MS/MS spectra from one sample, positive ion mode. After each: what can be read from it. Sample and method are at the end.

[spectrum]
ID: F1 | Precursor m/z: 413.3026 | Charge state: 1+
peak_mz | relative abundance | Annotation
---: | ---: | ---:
81.0701 | 21 | C6H9+
95.0855 | 29 | C7H11+
97.1012 | 33 | 
107.0868 | 25 | 
109.1013 | 26 | C8H13+
119.0857 | 25 | C9H11+
121.1015 | 22 | C9H13+
123.0806 | 17 | 
133.1013 | 35 | C10H13+
145.1014 | 25 | C11H13+
147.1170 | 23 | C11H15+
159.1169 | 35 | C12H15+
161.1325 | 27 | C12H17+
173.1352 | 16 | 
229.1590 | 26 | C16H21O+
269.1902 | 18 | C19H25O+
271.2049 | 15 | C19H27O+
303.2311 | 28 | 
377.2841 | 15 | C27H37O+
395.2945 | 71 | C27H39O2+
396.2987 | 24 | 
413.3057 | 100 | C27H41O3+ (precursor)
Result: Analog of Elemonic acid (CC(C)=CCCC(C(=O)O)C1CCC2(C)C3=C(CCC12C)C1(C)CCC(=O)C(C)(C)C1CC3); mass difference -42.0470, -C3H6. Formula C27H40O3, [M+H]+. The scaffold is a hypothesis. Retention 260 s.

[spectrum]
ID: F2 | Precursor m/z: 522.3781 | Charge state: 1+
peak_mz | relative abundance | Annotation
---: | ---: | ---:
86.0965 | 92 | C5H12N+
87.0998 | 5 | 
132.1021 | 100 | C6H14NO2+
133.1063 | 6 | 
159.1167 | 5 | C12H15+
161.1324 | 4 | C12H17+
184.0734 | 4 | 
319.2422 | 6 | 
337.2520 | 11 | 
355.2634 | 5 | 
468.3472 | 8 | C30H46NO3+
486.3581 | 15 | C30H48NO4+
487.3625 | 6 | 
Result: Ion C30H52NO6+, likely [M+H]+ of C30H51NO6; structure open. Likely class: Steroids and steroid derivatives. Confidence 0.96. Retention 261 s.
Possible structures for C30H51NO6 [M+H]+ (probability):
- CC(C)CC(NC(=O)CCC(C)C1CCC2C3C(O)C(O)C4CC(O)CCC4(C)C3CCC12C)C(=O)O (in silico), p=20%
- Ile/Leu-gMCA, CCC(C)C(NC(=O)CCC(C)C1CCC2C3C(O)C(O)C4CC(O)CCC4(C)C3CCC12C)C(=O)O (in silico), p=3%
- other, p=77%

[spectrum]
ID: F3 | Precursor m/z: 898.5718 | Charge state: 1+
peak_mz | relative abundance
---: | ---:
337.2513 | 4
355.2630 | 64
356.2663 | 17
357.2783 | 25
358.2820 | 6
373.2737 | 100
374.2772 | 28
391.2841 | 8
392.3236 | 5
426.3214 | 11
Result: Not annotated. Retention 263 s.

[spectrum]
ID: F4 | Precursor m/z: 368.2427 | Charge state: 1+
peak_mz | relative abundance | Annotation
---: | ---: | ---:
95.0866 | 6 | C7H11+
107.0869 | 5 | 
109.1024 | 5 | C8H13+
121.1026 | 4 | 
125.0963 | 8 | C8H13O+
133.1027 | 4 | 
135.1170 | 13 | C10H15+
147.1188 | 6 | 
149.1327 | 9 | C11H17+
159.1184 | 4 | 
223.1365 | 25 | 
229.1948 | 9 | C17H25+
235.1369 | 6 | 
287.1997 | 15 | C19H27O2+
288.2087 | 5 | 
300.2011 | 4 | 
305.1776 | 5 | 
305.2102 | 100 | C19H29O3+
306.2137 | 27 | 
333.2110 | 5 | 
Result: Ion C20H34NO5+, likely [M+NH4]+ of C20H30O5; structure open. Confidence 0.98. Retention 265 s.

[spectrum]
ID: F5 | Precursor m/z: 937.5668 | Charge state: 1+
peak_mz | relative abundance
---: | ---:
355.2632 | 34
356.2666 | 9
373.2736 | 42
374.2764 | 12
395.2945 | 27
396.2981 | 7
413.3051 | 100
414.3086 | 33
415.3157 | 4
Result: No confident match or formula. Retention 265 s.

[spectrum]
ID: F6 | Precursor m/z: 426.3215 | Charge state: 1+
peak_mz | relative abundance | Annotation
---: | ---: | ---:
95.0855 | 4 | C7H11+
107.0855 | 6 | C8H11+
119.0856 | 4 | C9H11+
121.1013 | 5 | C9H13+
133.1013 | 6 | C10H13+
145.1012 | 6 | C11H13+
147.1169 | 10 | C11H15+
159.1167 | 10 | C12H15+
161.1324 | 10 | C12H17+
199.1483 | 5 | C15H19+
207.1381 | 6 | 
213.1637 | 9 | C16H21+
231.1741 | 7 | 
245.1531 | 7 | 
247.1689 | 9 | 
261.1843 | 6 | 
319.2417 | 5 | 
337.2519 | 9 | C24H33O+
355.2630 | 100 | C24H35O2+
356.2663 | 30 | 
373.2735 | 94 | C24H37O3+
374.2769 | 31 | 
Result: [M+NH4]+ of cholic acid (C24H40O5); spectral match. CC(CCC(=O)O)C1CCC2C3C(O)CC4CC(O)CCC4(C)C3CC(O)C12C. Compound class: Steroids and steroid derivatives. Retention 266 s.

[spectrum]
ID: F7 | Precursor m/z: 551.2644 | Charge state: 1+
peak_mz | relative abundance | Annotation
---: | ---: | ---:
184.0736 | 27 | C9H12O4+•
413.2452 | 4 | 
453.2979 | 100 | C27H42NaO4+
454.3008 | 32 | 
455.3069 | 7 | 
471.3086 | 80 | C27H44NaO5+
472.3120 | 23 | 
511.2180 | 4 | 
Result: Ion C27H44NaO8S+, likely [M+Na]+ of C27H44O8S; structure open. Likely class: Steroids and steroid derivatives. Confidence 0.93. Retention 267 s.

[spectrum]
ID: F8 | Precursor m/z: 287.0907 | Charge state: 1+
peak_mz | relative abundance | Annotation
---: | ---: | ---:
119.0495 | 4 | C8H7O+
147.0442 | 56 | C9H7O2+
148.0475 | 6 | 
167.0339 | 70 | C8H7O4+
168.0374 | 8 | 
185.0448 | 5 | 
254.1449 | 3 | 
287.0907 | 100 | C16H15O5+ (precursor)
Result: Neutral formula C16H14O5 ([M+H]+); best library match Sakuranetin, SMILES COc1cc(O)c2c(c1)OC(c1ccc(O)cc1)CC2=O. Class: Phenylpropanoids and polyketides > Flavonoids. Retention 268 s.

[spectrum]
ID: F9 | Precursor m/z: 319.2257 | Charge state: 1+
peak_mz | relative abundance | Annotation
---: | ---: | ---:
69.0702 | 9 | C5H9+
81.0700 | 9 | C6H9+
95.0855 | 11 | C7H11+
107.0855 | 10 | C8H11+
109.1013 | 40 | C8H13+
123.1169 | 34 | C9H15+
133.1014 | 17 | C10H13+
147.1169 | 23 | C11H15+
151.1117 | 24 | C10H15O+
159.1189 | 10 | 
163.1116 | 10 | C11H15O+
173.1327 | 10 | C13H17+
193.1226 | 22 | C12H17O2+
199.1484 | 17 | C15H19+
245.2259 | 9 | C18H29+
255.2104 | 68 | C19H27+
256.2136 | 17 | 
263.1632 | 10 | C16H23O3+
273.2207 | 100 | C19H29O+
274.2241 | 25 | 
301.2151 | 50 | C20H29O2+
302.2190 | 11 | 
Result: Ion formula C20H31O3+; adduct and structure open. Likely class: Prenol lipids. Confidence 1.00. Retention 268 s.

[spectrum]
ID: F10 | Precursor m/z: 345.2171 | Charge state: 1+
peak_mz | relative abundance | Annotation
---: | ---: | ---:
146.0601 | 22 | C9H8NO+
147.0550 | 26 | C8H7N2O+
161.0708 | 7 | C9H9N2O+
162.0550 | 4 | C9H8NO2+
172.0392 | 7 | C10H6NO2+
205.0607 | 8 | C10H9N2O3+
206.0686 | 14 | C10H10N2O3+•
207.0761 | 8 | C10H11N2O3+
216.0654 | 5 | C12H10NO3+
219.0763 | 18 | C11H11N2O3+
284.2000 | 31 | C19H26NO+
285.1955 | 95 | C18H25N2O+
286.1986 | 22 | 
345.2170 | 100 | C20H29N2O3+ (precursor)
Result: Ion C20H29N2O3+, likely [M+H]+ of C20H28N2O3; structure open. Confidence 0.86. Retention 269 s.

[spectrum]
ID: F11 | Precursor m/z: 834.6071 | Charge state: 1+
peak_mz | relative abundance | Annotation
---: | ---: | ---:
247.1729 | 4 | 
337.2530 | 4 | C24H33O+
355.2630 | 62 | C24H35O2+
356.2666 | 18 | 
373.2736 | 100 | C24H37O3+
374.2770 | 27 | 
391.2845 | 4 | C24H39O4+
426.3217 | 10 | C24H44NO5+
Result: Ion formula C48H84NO10+; adduct and structure open. Confidence 0.95. Retention 271 s.

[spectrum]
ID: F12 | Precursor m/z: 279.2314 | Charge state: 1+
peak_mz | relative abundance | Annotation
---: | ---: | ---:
57.0708 | 28 | C4H9+
67.0546 | 70 | C5H7+
69.0708 | 30 | C5H9+
81.0700 | 100 | C6H9+
83.0866 | 33 | C6H11+
85.1019 | 11 | C6H13+
91.0551 | 24 | C7H7+
93.0709 | 25 | C7H9+
95.0865 | 82 | C7H11+
105.0712 | 32 | 
107.0866 | 23 | C8H11+
109.1013 | 56 | C8H13+
113.0972 | 23 | C7H13O+
121.1028 | 27 | 
123.1183 | 35 | 
133.1027 | 12 | 
135.1187 | 11 | 
137.1339 | 19 | 
149.0254 | 52 | 
233.1355 | 21 | 
234.1380 | 17 | 
279.2306 | 81 | C18H31O2+ (precursor)
Result: Ion formula C18H31O2+; adduct and structure open. Likely class: Fatty Acyls. Confidence 1.00. Retention 272 s.

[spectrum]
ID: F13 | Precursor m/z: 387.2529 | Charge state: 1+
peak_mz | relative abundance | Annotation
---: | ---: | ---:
81.0700 | 11 | C6H9+
95.0856 | 13 | C7H11+
97.0649 | 11 | C6H9O+
145.1014 | 10 | C11H13+
147.1168 | 10 | C11H15+
155.0855 | 18 | C12H11+
157.1013 | 9 | C12H13+
159.1169 | 8 | C12H15+
173.0963 | 16 | C12H13O+
183.1170 | 15 | C14H15+
197.1328 | 12 | C15H17+
209.1329 | 10 | C16H17+
211.1475 | 9 | C16H19+
311.1997 | 36 | C21H27O2+
312.2025 | 9 | 
335.2361 | 15 | 
351.2315 | 13 | C24H31O2+
353.2470 | 29 | 
369.2422 | 100 | C24H33O3+
370.2454 | 32 | 
371.2581 | 28 | 
387.2528 | 33 | C24H35O4+ (precursor)
Result: Ion formula C24H35O4+; adduct and structure open. Likely class: Steroids and steroid derivatives. Confidence 1.00. Retention 273 s.
Possible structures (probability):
- 12alpha-hydroxy-3-oxochola-4,6-dien-24-oate, CC(CCC(=O)O)C1CCC2C3C=CC4=CC(=O)CCC4(C)C3CC(O)C12C as [M+H]+, p=30%
- 7alpha,12alpha-dihydroxy-3-oxochol-4-en-24-oate, CC(CCC(=O)O)C1CCC2C3C(O)CC4=CC(=O)CCC4(C)C3CC(O)C12C as [M+H-H2O]+, p=5%
- other, p=65%

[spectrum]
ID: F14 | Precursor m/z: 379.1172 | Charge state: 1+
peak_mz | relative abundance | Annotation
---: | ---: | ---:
107.0492 | 60 | C7H7O+
139.0393 | 10 | C7H7O3+
147.0463 | 4 | 
153.0207 | 6 | 
165.0182 | 65 | C8H5O4+
166.0218 | 7 | 
181.0497 | 24 | C9H9O4+
183.0291 | 97 | C8H7O5+
184.0351 | 8 | 
191.0347 | 8 | C10H7O4+
273.0753 | 53 | C15H13O5+
274.0791 | 11 | 
275.0914 | 8 | C15H15O5+
285.0457 | 5 | 
285.0752 | 100 | C16H13O5+
286.0785 | 23 | 
287.0909 | 22 | C16H15O5+
289.2208 | 4 | 
Result: Ion C22H19O6+, likely [M+H]+ of C22H18O6; structure open. Likely class: Diarylheptanoids. Confidence 0.98. Retention 278 s.
Possible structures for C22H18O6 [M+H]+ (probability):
- Phelligrin A, O=C1CC(c2ccc(O)cc2)Oc2cc(O)c(Cc3ccccc3O)c(O)c21, p=13%
- O=C1CC(c2ccc(O)cc2)Oc2c(Cc3ccccc3O)c(O)cc(O)c21 (in silico), p=4%
- other, p=83%

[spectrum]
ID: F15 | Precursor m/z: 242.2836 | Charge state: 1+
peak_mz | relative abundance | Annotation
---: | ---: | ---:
56.9656 | 2 | 
57.0704 | 28 | C4H9+
67.0551 | 1 | 
71.0858 | 23 | C5H11+
81.0706 | 3 | 
85.1019 | 6 | C6H13+
91.0549 | 3 | 
95.0861 | 3 | 
105.0343 | 3 | 
107.0865 | 2 | 
109.1021 | 2 | 
130.1607 | 3 | 
132.9403 | 1 | 
133.0668 | 1 | 
135.1181 | 2 | 
184.0943 | 2 | 
189.0878 | 2 | 
203.0233 | 1 | 
214.1118 | 10 | 
223.1192 | 6 | 
232.1255 | 7 | 
242.2841 | 100 | C16H36N+ (precursor)
Result: Ion formula C16H36N+; adduct and structure open. Likely class: Organonitrogen compounds. Confidence 1.00. Retention 280 s.

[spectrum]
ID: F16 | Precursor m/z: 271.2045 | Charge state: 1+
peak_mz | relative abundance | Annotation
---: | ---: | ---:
81.0700 | 15 | C6H9+
95.0854 | 18 | C7H11+
109.1014 | 44 | C8H13+
131.0858 | 17 | C10H11+
143.0878 | 18 | 
145.1032 | 11 | 
149.0968 | 13 | C10H13O+
157.1016 | 17 | C12H13+
171.1194 | 18 | 
175.1120 | 14 | C12H15O+
189.1276 | 82 | C13H17O+
190.1335 | 12 | 
197.1329 | 18 | C15H17+
201.1274 | 19 | C14H17O+
223.1479 | 17 | C17H19+
225.1669 | 12 | 
238.1714 | 100 | C18H22+•
239.1787 | 22 | C18H23+
253.1947 | 84 | C19H25+
254.1983 | 24 | 
254.2517 | 25 | 
271.2043 | 15 | C19H27O+ (precursor)
Result: Ion formula C19H27O+; adduct and structure open. Confidence 1.00. Retention 282 s.

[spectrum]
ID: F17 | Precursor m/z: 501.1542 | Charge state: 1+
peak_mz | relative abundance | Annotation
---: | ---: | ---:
107.0492 | 100 | C7H7O+
108.0539 | 7 | 
123.0442 | 7 | C7H7O2+
151.0396 | 8 | C8H7O3+
165.0182 | 8 | C8H5O4+
177.0211 | 6 | 
183.0318 | 10 | 
191.0372 | 7 | 
195.0292 | 38 | C9H7O5+
243.0686 | 6 | 
245.0846 | 6 | 
255.0647 | 10 | C15H11O4+
259.0600 | 8 | C14H11O5+
271.0594 | 13 | C15H11O5+
289.0712 | 10 | C15H13O6+
301.0697 | 14 | C16H13O6+
313.0695 | 31 | C17H13O6+
395.1125 | 28 | C22H19O7+
396.1162 | 8 | 
407.1123 | 34 | C23H19O7+
408.1153 | 11 | 
464.2784 | 6 | 
Result: Ion C29H25O8+, likely [M+H]+ of C29H24O8; structure open. Likely class: Diarylheptanoids. Confidence 0.96. Retention 282 s.
Possible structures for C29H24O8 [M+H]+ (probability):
- gericudranin D, O=C1c2c(O)c(Cc3ccc(O)cc3)c(O)c(Cc3ccc(O)cc3)c2OC(c2ccc(O)cc2)C1O, p=13%
- other, p=87%

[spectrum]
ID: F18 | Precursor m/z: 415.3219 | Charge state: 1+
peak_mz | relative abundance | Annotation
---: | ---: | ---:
81.0708 | 30 | C6H9+
93.0709 | 19 | C7H9+
95.0855 | 38 | C7H11+
105.0700 | 20 | C8H9+
107.0857 | 40 | C8H11+
109.1012 | 30 | C8H13+
119.0857 | 89 | C9H11+
121.1028 | 26 | 
133.1031 | 30 | 
135.1171 | 31 | C10H15+
145.1015 | 35 | C11H13+
147.1170 | 46 | C11H15+
149.1345 | 25 | 
159.1169 | 28 | C12H15+
161.1324 | 27 | C12H17+
175.1510 | 18 | 
201.1650 | 20 | C15H21+
213.1673 | 19 | 
289.2150 | 19 | C19H29O2+
357.2787 | 100 | C24H37O2+
397.3114 | 92 | C27H41O2+
398.3155 | 36 | 
Result: Ion formula C27H43O3+; adduct and structure open. Likely class: Steroids and steroid derivatives. Confidence 1.00. Retention 282 s.

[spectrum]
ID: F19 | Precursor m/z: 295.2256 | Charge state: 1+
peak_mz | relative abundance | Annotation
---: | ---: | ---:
57.0708 | 11 | C4H9+
67.0546 | 20 | C5H7+
71.0864 | 17 | C5H11+
81.0701 | 24 | C6H9+
83.0856 | 12 | C6H11+
85.0657 | 9 | C5H9O+
93.0699 | 15 | C7H9+
95.0855 | 19 | C7H11+
99.0815 | 12 | C6H11O+
107.0856 | 12 | C8H11+
109.1017 | 17 | C8H13+
121.1028 | 14 | 
125.0979 | 11 | 
133.0650 | 100 | C9H9O+
135.1190 | 14 | 
137.0979 | 10 | 
151.1138 | 14 | 
157.1034 | 11 | 
209.1325 | 13 | 
224.1283 | 12 | 
251.1800 | 28 | 
277.2156 | 24 | C18H29O2+
Result: Ion C18H31O3+, likely [M+H]+ of C18H30O3; structure open. Confidence 0.87. Retention 286 s.

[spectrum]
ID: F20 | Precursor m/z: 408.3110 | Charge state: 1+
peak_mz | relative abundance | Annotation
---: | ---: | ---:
95.0854 | 6 | C7H11+
109.1012 | 6 | C8H13+
145.1013 | 34 | C11H13+
147.1169 | 7 | C11H15+
149.1325 | 16 | C11H17+
199.1482 | 9 | C15H19+
201.1640 | 9 | C15H21+
213.1638 | 8 | C16H21+
215.1793 | 12 | C16H23+
245.1532 | 6 | 
309.2567 | 100 | C23H33+
310.2600 | 29 | 
319.2416 | 8 | 
337.2520 | 26 | C24H33O+
338.2554 | 8 | 
355.2629 | 88 | C24H35O2+
356.2662 | 26 | 
357.2758 | 6 | 
373.2735 | 80 | C24H37O3+
374.2770 | 24 | 
391.2840 | 23 | C24H39O4+
392.2875 | 7 | 
Result: Tentative: 12-Ketolithocholic acid (C24H38O4, [M+NH4]+), CC(CCC(=O)O)C1CCC2C3CCC4CC(O)CCC4(C)C3CC(=O)C12C, or a close isomer. (Steroids and steroid derivatives). Retention 287 s.

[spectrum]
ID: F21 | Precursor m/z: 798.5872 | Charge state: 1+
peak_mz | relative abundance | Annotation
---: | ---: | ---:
145.1012 | 12 | C11H13+
149.1325 | 5 | C11H17+
215.1793 | 5 | C16H23+
309.2567 | 67 | C23H33+
310.2600 | 17 | 
319.2411 | 5 | C24H31+
337.2520 | 19 | C24H33O+
338.2555 | 5 | 
355.2630 | 61 | C24H35O2+
356.2663 | 16 | 
373.2736 | 82 | C24H37O3+
374.2770 | 21 | 
391.2842 | 100 | C24H39O4+
392.2875 | 27 | 
Result: Ion formula C48H80NO8+; adduct and structure open. This ion alone may not settle the call. Confidence 0.94. Retention 288 s.

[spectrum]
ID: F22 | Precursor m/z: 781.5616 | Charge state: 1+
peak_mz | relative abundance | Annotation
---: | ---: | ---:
145.1013 | 28 | C11H13+
147.1172 | 4 | C11H15+
149.1326 | 12 | C11H17+
161.1325 | 4 | C12H17+
199.1483 | 6 | C15H19+
201.1644 | 6 | C15H21+
213.1639 | 5 | C16H21+
215.1793 | 9 | C16H23+
227.1794 | 4 | C17H23+
245.1533 | 6 | C16H21O2+
309.2568 | 100 | C23H33+
310.2601 | 24 | 
319.2415 | 7 | C24H31+
337.2520 | 25 | C24H33O+
338.2556 | 6 | 
355.2630 | 84 | C24H35O2+
356.2664 | 19 | 
373.2737 | 96 | C24H37O3+
374.2771 | 23 | 
391.2842 | 36 | C24H39O4+
392.2880 | 8 | 
Result: Ion formula C48H77O8+; adduct and structure open. Likely class: Steroids and steroid derivatives. Confidence 1.00. Retention 289 s.

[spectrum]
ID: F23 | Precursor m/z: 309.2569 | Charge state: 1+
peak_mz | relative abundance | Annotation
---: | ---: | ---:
81.0700 | 4 | C6H9+
93.0709 | 3 | C7H9+
95.0856 | 4 | C7H11+
105.0712 | 2 | 
107.0856 | 4 | C8H11+
109.1013 | 4 | C8H13+
119.0856 | 3 | C9H11+
121.0285 | 3 | 
121.1014 | 3 | C9H13+
145.1014 | 37 | C11H13+
146.1067 | 5 | 
147.1169 | 6 | C11H15+
149.1326 | 14 | C11H17+
159.1191 | 5 | 
161.1326 | 4 | C12H17+
199.1484 | 6 | C15H19+
201.1640 | 9 | C15H21+
213.1674 | 5 | 
215.1794 | 6 | C16H23+
227.1832 | 6 | 
274.0967 | 2 | 
309.2569 | 100 | C23H33+ (precursor)
Result: Ion formula C23H33+; adduct and structure open. Possibly formed in the source. Confidence 0.92. Retention 289 s.

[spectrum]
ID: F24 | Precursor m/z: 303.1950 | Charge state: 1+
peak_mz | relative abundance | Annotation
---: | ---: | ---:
81.0700 | 9 | C6H9+
95.0856 | 7 | C7H11+
105.0699 | 9 | C8H9+
107.0856 | 11 | C8H11+
123.0806 | 32 | C8H11O+
131.0858 | 13 | C10H11+
133.1014 | 7 | C10H13+
135.1170 | 9 | C10H15+
147.1170 | 25 | C11H15+
148.1252 | 7 | 
149.0963 | 21 | C10H13O+
149.1326 | 12 | C11H17+
151.1118 | 8 | C10H15O+
175.1118 | 10 | C12H15O+
180.1020 | 11 | 
213.1641 | 9 | C16H21+
215.1797 | 7 | C16H23+
239.1794 | 22 | C18H23+
257.1897 | 100 | C18H25O+
258.1931 | 25 | 
285.1844 | 12 | C19H25O2+
303.1949 | 53 | C19H27O3+ (precursor)
Result: Ion C19H27O3+, likely [M+H]+ of C19H26O3; structure open. Confidence 0.93. Retention 290 s.
Possible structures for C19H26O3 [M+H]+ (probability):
- CC12CCCC3(OC1=O)C2CCC12CC(=O)C(CCC13C)C2, p=13%
- CC12CCCC3(COC1=O)C1CCC4CC1(CCC23)CC4=O, p=11%
- other, p=76%

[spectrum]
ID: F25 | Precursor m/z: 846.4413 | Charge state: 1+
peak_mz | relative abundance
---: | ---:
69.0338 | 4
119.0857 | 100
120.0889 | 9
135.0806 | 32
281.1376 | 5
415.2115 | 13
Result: Unknown. Retention 294 s.

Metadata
Organism: Mus musculus
Acquired on: Q-Exactive
Preparation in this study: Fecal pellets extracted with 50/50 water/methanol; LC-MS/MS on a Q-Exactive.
Extract: 50/50 water/methanol
Cage: 2
Time: collection 8
Medium: high-fat diet
Treatment: intermittent hypoxia (IHH)
Material: feces
Dose: 8 weeks
Setting: In chamber
Genotype: LDLR knockout
Latitude and longitude as deposited: 32.84 N, 117.26 W
Title: Mouse Fecal Metabolites
